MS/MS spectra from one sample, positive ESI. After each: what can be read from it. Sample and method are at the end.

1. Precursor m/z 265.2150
strong (>30%): 67.054 [C5H7+] 81.070 [C6H9+] 93.070 [C7H9+] 95.085 [C7H11+] 107.085 [C8H11+] 109.101 [C8H13+] 121.101 [C9H13+] 133.101 [C10H13+] 135.117 [C10H15+] 147.117 [C11H15+] 201.072 265.216 [C17H29O2+ precursor]
medium (5-30%): 83.086 [C6H11+] 97.065 [C6H9O+]
ID: Ion formula C17H29O2+; adduct and structure open. Confidence 1.00. Observed at 6.2 min.

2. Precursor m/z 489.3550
strong (>30%): 147.117 [C11H15+] 187.148 [C14H19+] 201.164 [C15H21+] 205.158 [C14H21O+]
medium (5-30%): 119.086 [C9H11+] 131.085 [C10H11+] 133.101 [C10H13+] 135.117 [C10H15+] 177.164 [C13H21+] 189.163 [C14H21+] 207.174 [C14H23O+] 213.163 [C16H21+] 219.175 [C15H23O+] 407.332 [C29H43O+]
ID: [M+H]+ of C30H48O5: euscaphic acid, CC1CCC2(C(=O)O)CCC3(C)C(=CCC4C5(C)CC(O)C(O)C(C)(C)C5CCC43C)C2C1(C)O, or an isomer much like it. Class: Prenol lipids. Confidence 0.92. Observed at 6.2 min.
Chance of each structure for C30H48O5 [M+H]+: 0.38 euscaphic acid, CC1CCC2(C(=O)O)CCC3(C)C(=CCC4C5(C)CC(O)C(O)C(C)(C)C5CCC43C)C2C1(C)O | 0.07 arjunic acid, CC1(C)CCC2(C(=O)O)CCC3(C)C(=CCC4C5(C)CC(O)C(O)C(C)(C)C5CCC43C)C2C1O | 0.04 CC(C(=O)O)C1(O)CCC2C3=CCC4C5(C)CC(O)C(O)C(C)(C)C5CCC4(C)C3(C)CCC21C | 0.04 CC1(C)CCC2(C(=O)O)CCC3(C)C(=CCC4C5(C)CC(O)C(O)C(C)(C)C5CCC43C)C2(O)C1 | 0.47 not listed

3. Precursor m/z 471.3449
strong (>30%): 147.117 [C11H15+] 187.148 [C14H19+] 201.164 [C15H21+] 205.159 [C14H21O+]
medium (5-30%): 119.086 [C9H11+] 121.101 [C9H13+] 133.101 [C10H13+] 135.117 [C10H15+] 175.148 [C13H19+] 177.164 [C13H21+] 189.164 [C14H21+] 219.174 [C15H23O+] 223.169 [C14H23O2+] 407.330 [C29H43O+]
ID: Ion formula C30H47O4+; adduct and structure open. Confidence 1.00. Observed at 6.2 min.
Chance of each structure: 0.30 euscaphic acid, CC1CCC2(C(=O)O)CCC3(C)C(=CCC4C5(C)CC(O)C(O)C(C)(C)C5CCC43C)C2C1(C)O as [M+H-H2O]+ | 0.04 Goreishic acid I, CC1=C2C3=CCC4C5(C)CC(O)C(O)C(C)(C)C5CCC4(C)C3(C)CCC2(C(=O)O)CCC1C as [M+H]+ | 0.03 3-Oxopomolic acid, CC1CCC2(C(=O)O)CCC3(C)C(=CCC4C5(C)CCC(=O)C(C)(C)C5CCC43C)C2C1(C)O as [M+H]+ | 0.63 not listed

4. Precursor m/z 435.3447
strong (>30%): 109.101 [C8H13+] 119.085 [C9H11+] 133.101 [C10H13+] 145.101 [C11H13+] 159.117 [C12H15+] 173.133 [C13H17+] 187.148 [C14H19+] 189.164 [C14H21+] 201.164 [C15H21+] 213.164 [C16H21+]
medium (5-30%): 95.086 [C7H11+] 147.117 [C11H15+] 185.132 [C14H17+] 227.179 [C17H23+]
ID: Ion formula C27H47O4+; adduct and structure open. Class: Steroids and steroid derivatives. Confidence 1.00. Observed at 6.2 min.

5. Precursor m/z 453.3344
strong (>30%): 119.085 [C9H11+] 187.148 [C14H19+] 189.164 [C14H21+] 201.164 [C15H21+] 205.158 [C14H21O+]
medium (5-30%): 133.101 [C10H13+] 145.101 [C11H13+] 147.117 [C11H15+] 159.117 [C12H15+] 173.132 [C13H17+] 177.163 [C13H21+] 203.179 [C15H23+] 213.163 [C16H21+] 407.330 [C29H43O+]
ID: Ion formula C30H45O3+; adduct and structure open. Confidence 1.00. Observed at 6.2 min.

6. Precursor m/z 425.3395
strong (>30%): 95.085 [C7H11+] 107.085 [C8H11+] 147.117 [C11H15+] 187.148 [C14H19+] 189.164 [C14H21+] 201.164 [C15H21+] 203.179 [C15H23+] 205.159 [C14H21O+]
medium (5-30%): 119.086 [C9H11+] 121.101 [C9H13+] 149.133 [C11H17+] 159.117 [C12H15+] 161.132 [C12H17+] 173.132 [C13H17+]
ID: Ion formula C29H45O2+; adduct and structure open. Confidence 0.99. Observed at 6.2 min.

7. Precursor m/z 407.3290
strong (>30%): 173.132 [C13H17+] 177.164 [C13H21+] 187.148 [C14H19+] 201.164 [C15H21+] 205.159 [C14H21O+]
medium (5-30%): 95.085 [C7H11+] 107.085 [C8H11+] 119.085 [C9H11+] 121.101 [C9H13+] 145.101 [C11H13+] 159.117 [C12H15+] 175.148 [C13H19+] 189.164 [C14H21+] 407.330 [C29H43O+ precursor]
ID: Ion formula C29H43O+; adduct and structure open. Confidence 0.97. Possibly an in-source product of scan 2. Observed at 6.2 min.

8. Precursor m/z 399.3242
strong (>30%): 81.070 [C6H9+] 95.085 [C7H11+] 107.085 [C8H11+] 109.101 [C8H13+] 147.117 [C11H15+] 159.117 [C12H15+] 161.132 [C12H17+] 255.210 [C19H27+] 271.205 [C19H27O+] 381.314 [C27H41O+]
medium (5-30%): 121.101 [C9H13+] 145.101 [C11H13+] 363.304 399.325 [C27H43O2+ precursor]
ID: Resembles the [M+H-H2O]+ spectrum of 22R-hydroxycholesterol (LMST01010086) (CC(C)CCC(O)C(C)C1CCC2C3CC=C4CC(O)CCC4(C)C3CCC12C, m/z 385.3465); the precursor differs by +O -H2. (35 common, 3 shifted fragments) Ion formula C27H43O2+. Reads as CH2 oxidized to a carbonyl. The formula is firmer than the structure. Observed at 6.3 min.

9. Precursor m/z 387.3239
strong (>30%): 81.070 [C6H9+] 95.085 [C7H11+] 109.101 [C8H13+] 121.101 [C9H13+] 129.091 [C7H13O2+] 135.117 [C10H15+] 149.132 [C11H17+] 161.132 [C12H17+] 163.148 [C12H19+] 175.148 [C13H19+] 189.164 [C14H21+] 201.163 [C15H21+] 215.179 [C16H23+] 387.325 [C26H43O2+ precursor]
ID: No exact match. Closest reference: 24(S)-hydroxycholesterol, CC(C)C(O)CCC(C)C1CCC2C3CC=C4CC(O)CCC4(C)C3CCC12C ([M+H-H2O]+ 385.3465), shifted by +1.9793 (+O -CH2). 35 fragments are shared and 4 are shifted. That gives C26H43O2+. The link is tentative. Observed at 6.4 min.

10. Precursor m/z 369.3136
strong (>30%): 81.070 [C6H9+] 95.085 [C7H11+] 109.101 [C8H13+] 121.101 [C9H13+] 135.117 [C10H15+] 149.133 [C11H17+] 161.132 [C12H17+] 163.148 [C12H19+] 175.148 [C13H19+] 189.164 [C14H21+] 215.179 [C16H23+] 325.288 [C24H37+] 351.304 [C26H39+] 369.315 [C26H41O+ precursor]
ID: Ion formula C26H41O+; adduct and structure open. Confidence 1.00. Observed at 6.4 min.

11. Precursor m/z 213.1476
strong (>30%): 111.044 [C6H7O2+] 135.117 [C10H15+] 148.969 149.012 163.112 [C11H15O+] 181.122 [C11H17O2+]
medium (5-30%): 95.085 [C7H11+] 107.086 [C8H11+] 125.060 [C7H9O2+] 130.958 131.002 135.080 [C9H11O+] 145.101 [C11H13+] 149.940
ID: Likely formula C12H20O3 ([M+H]+, ion C12H21O3+). Confidence 0.94. Observed at 6.6 min.

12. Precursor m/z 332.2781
strong (>30%): 57.070 [C4H9+] 67.054 [C5H7+] 81.070 [C6H9+] 85.101 [C6H13+] 95.086 [C7H11+] 109.101 [C8H13+] 113.096 [C7H13O+] 121.101 [C9H13+] 123.117 [C9H15+] 127.112 [C8H15O+] 133.101 [C10H13+] 135.117 [C10H15+] 149.133 [C11H17+] 279.232 [C18H31O2+]
ID: Likely formula C18H34O4 ([M+NH4]+, ion C18H38NO4+). Confidence 0.76. Observed at 6.6 min.

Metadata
Organism: Varecia variegata
Instrument: Q Exactive
Method: LC-MS/MS, Q Exactive, DDA
Material: feces
Extract: 50% methanol
Data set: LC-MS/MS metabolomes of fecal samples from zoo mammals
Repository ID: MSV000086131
